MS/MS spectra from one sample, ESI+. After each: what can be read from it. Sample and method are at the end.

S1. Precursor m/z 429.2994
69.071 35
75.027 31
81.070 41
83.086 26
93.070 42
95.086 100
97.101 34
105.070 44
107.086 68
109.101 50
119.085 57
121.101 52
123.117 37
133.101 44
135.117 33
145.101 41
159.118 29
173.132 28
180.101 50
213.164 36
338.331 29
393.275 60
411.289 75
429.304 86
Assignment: Composition C27H41O4+; not identified further. Estimated probability 1.00. Retention 5.0 min.
Peaks:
  69.071 = C5H9+
  81.070 = C6H9+
  83.086 = C6H11+
  93.070 = C7H9+
  95.086 = C7H11+
  97.101 = C7H13+
  105.070 = C8H9+
  107.086 = C8H11+
  109.101 = C8H13+
  119.085 = C9H11+
  121.101 = C9H13+
  123.117 = C9H15+
  133.101 = C10H13+
  135.117 = C10H15+
  145.101 = C11H13+
  159.118 = C12H15+
  173.132 = C13H17+
  213.164 = C16H21+
  411.289 = C27H39O3+ (H2O lost)
  429.304 = C27H41O4+ (precursor)
Possible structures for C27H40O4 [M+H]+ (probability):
  CC(=O)OC1CC2C3(C)CCCC(C)(C)C3CCC2(C)C2CC=C(C=O)C(C=O)C12C: 30%
  other: 70%

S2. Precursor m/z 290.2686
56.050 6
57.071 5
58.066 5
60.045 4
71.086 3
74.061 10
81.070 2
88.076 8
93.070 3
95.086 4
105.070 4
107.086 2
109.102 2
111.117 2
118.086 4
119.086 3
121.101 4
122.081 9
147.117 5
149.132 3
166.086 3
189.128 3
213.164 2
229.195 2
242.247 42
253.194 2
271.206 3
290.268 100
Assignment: Composition C16H36NO3+; not identified further. Likely class: Organonitrogen compounds. Estimated probability 0.99. Retention 5.1 min.
Peaks:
  56.050 = C3H6N+
  57.071 = C4H9+
  58.066 = C3H8N+
  60.045 = C2H6NO+
  71.086 = C5H11+
  74.061 = C3H8NO+
  81.070 = C6H9+
  88.076 = C4H10NO+
  93.070 = C7H9+
  95.086 = C7H11+
  105.070 = C8H9+
  107.086 = C8H11+
  109.102 = C8H13+
  111.117 = C8H15+
  118.086 = C5H12NO2+
  119.086 = C9H11+
  121.101 = C9H13+
  122.081 = C4H12NO3+
  147.117 = C11H15+
  149.132 = C11H17+
  242.247 = C15H32NO+ (CH4O2 lost)
  290.268 = C16H36NO3+ (precursor)

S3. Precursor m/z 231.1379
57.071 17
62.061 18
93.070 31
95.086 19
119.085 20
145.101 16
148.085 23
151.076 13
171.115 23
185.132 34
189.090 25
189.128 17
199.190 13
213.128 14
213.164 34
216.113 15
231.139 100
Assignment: Composition C15H19O2+; not identified further. Estimated probability 1.00. Retention 5.1 min.
Peaks:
  57.071 = C4H9+
  93.070 = C7H9+
  95.086 = C7H11+
  119.085 = C9H11+
  145.101 = C11H13+ (C4H6O2 lost)
  151.076 = C9H11O2+ (C6H8 lost)
  185.132 = C14H17+ (CH2O2 lost)
  189.090 = C12H13O2+ (C3H6 lost)
  189.128 = C13H17O+ (C2H2O lost)
  213.128 = C15H17O+ (H2O lost)
  231.139 = C15H19O2+ (precursor)
Possible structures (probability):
  Atractylenolide III, C=C1CCCC2(C)CC3(O)OC(=O)C(C)=C3CC12 as [M+H-H2O]+: 9%
  Eremanthin, C=C1C(=O)OC2C1CC=C(C)C1CCC(=C)C12 as [M+H]+: 6%
  guaianolide ziniolide, C=C1C(=O)OC2CC(=C)C3CC=C(C)C3CC12 as [M+H]+: 3%
  other: 82%

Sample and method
Species: Rattus norvegicus
Acquired on: Q Exactive
This injection: time: time point 2; method: C18 reverse phase, positive mode, Q Exactive; treatment: prebiotic diet (GOS and polydextrose); material: feces; latitude and longitude as deposited: 42.06 N, 87.67 W; strain: Sprague Dawley; extract: methanol-water methanol-water (1:1)
Project: ONR Primary - Stool and Plasma
Keywords: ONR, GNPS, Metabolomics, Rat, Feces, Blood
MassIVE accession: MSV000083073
